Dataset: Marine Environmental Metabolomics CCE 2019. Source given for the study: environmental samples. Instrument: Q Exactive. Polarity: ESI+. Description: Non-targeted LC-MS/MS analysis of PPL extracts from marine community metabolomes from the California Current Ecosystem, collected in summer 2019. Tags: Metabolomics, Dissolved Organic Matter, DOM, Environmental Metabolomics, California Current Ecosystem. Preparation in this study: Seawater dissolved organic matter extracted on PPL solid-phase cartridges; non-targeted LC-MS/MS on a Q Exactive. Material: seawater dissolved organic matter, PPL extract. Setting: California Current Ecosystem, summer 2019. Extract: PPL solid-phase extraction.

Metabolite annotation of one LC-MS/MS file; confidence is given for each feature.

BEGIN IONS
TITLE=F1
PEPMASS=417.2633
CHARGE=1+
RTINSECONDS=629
81.070 39 C6H9+
93.070 43 C7H9+
95.086 58 C7H11+
105.070 36 C8H9+
107.086 51 C8H11+
109.102 37 C8H13+
119.086 45 C9H11+
133.101 52 C10H13+
145.101 35 C11H13+
157.102 41 C12H13+
159.117 45 C12H15+
187.112 36 C13H15O+
385.242 48
399.254 100 C25H35O4+ (loss of H2O)
END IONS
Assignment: The ion is C25H37O5+. Estimated probability 0.99.

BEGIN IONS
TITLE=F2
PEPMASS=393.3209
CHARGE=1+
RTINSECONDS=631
81.070 13 C6H9+
83.050 10 C5H7O+
85.102 28 C6H13+
89.060 100
95.086 13 C7H11+
107.086 12 C8H11+
116.035 14
119.086 10 C9H11+
121.101 15 C9H13+
133.086 50
139.112 11 C9H15O+
163.112 20 C11H15O+
181.122 15 C11H17O2+
239.149 14 C10H23O6+
END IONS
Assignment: Ion C21H45O6+, likely [M+H]+ of C21H44O6; structure open. Likely class: Organooxygen compounds. Estimated probability 0.94.
Candidates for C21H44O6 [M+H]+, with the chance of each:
  2-[2-[2-[2-(2-undecoxyethoxy)ethoxy]ethoxy]ethoxy]ethanol, CCCCCCCCCCCOCCOCCOCCOCCOCCO (0.11)
  other (0.89)

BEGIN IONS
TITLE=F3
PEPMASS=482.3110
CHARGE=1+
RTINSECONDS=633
81.071 19 C6H9+
85.029 30 C4H5O2+
89.060 100
95.086 23 C7H11+
101.060 18 C5H9O2+
104.107 62 C5H14NO+
107.086 23 C8H11+
121.102 22 C9H13+
133.086 31
133.101 21 C10H13+
151.097 99 C6H15O4+
161.133 23 C12H17+
283.265 57 C18H35O2+
305.269 68 C17H37O4+
END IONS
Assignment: Tentative composition C26H44NO7+. Estimated probability 0.72.

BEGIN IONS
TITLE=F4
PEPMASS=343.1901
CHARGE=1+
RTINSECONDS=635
81.071 32 C6H9+
95.086 33 C7H11+
107.086 32 C8H11+
119.086 36 C9H11+
121.101 33 C9H13+
133.101 43 C10H13+
145.101 33 C11H13+
173.133 33 C13H17+
209.132 41 C16H17+
223.148 34 C17H19+
269.154 79 C18H21O2+ (loss of C3H6O2)
283.170 57 C19H23O2+ (loss of C2H4O2)
311.165 100 C20H23O3+ (loss of CH4O)
343.190 70 precursor
END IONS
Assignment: The ion is C21H27O4+. Estimated probability 1.00.

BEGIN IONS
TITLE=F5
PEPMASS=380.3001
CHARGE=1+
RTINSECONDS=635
83.086 8 C6H11+
85.102 50 C6H13+
87.045 17 C4H7O2+
89.060 100 C4H9O2+
103.039 17 C4H7O3+
103.076 7 C5H11O2+
107.071 8 C4H11O3+
133.086 46 C6H13O3+
147.102 8 C7H15O3+
151.097 8 C6H15O4+
163.097 14 C7H15O4+
177.112 10 C8H17O4+
195.123 63 C8H19O5+
363.311 54
END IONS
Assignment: Ion C19H42NO6+, likely [M+NH4]+ of C19H38O6; structure open. Likely class: Carboxylic acids and derivatives. Estimated probability 0.96.
Candidates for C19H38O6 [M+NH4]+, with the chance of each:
  2-[2-[2-(2-undecoxyethoxy)ethoxy]ethoxy]acetic acid, CCCCCCCCCCCOCCOCCOCCOCC(=O)O (0.11)
  other (0.89)
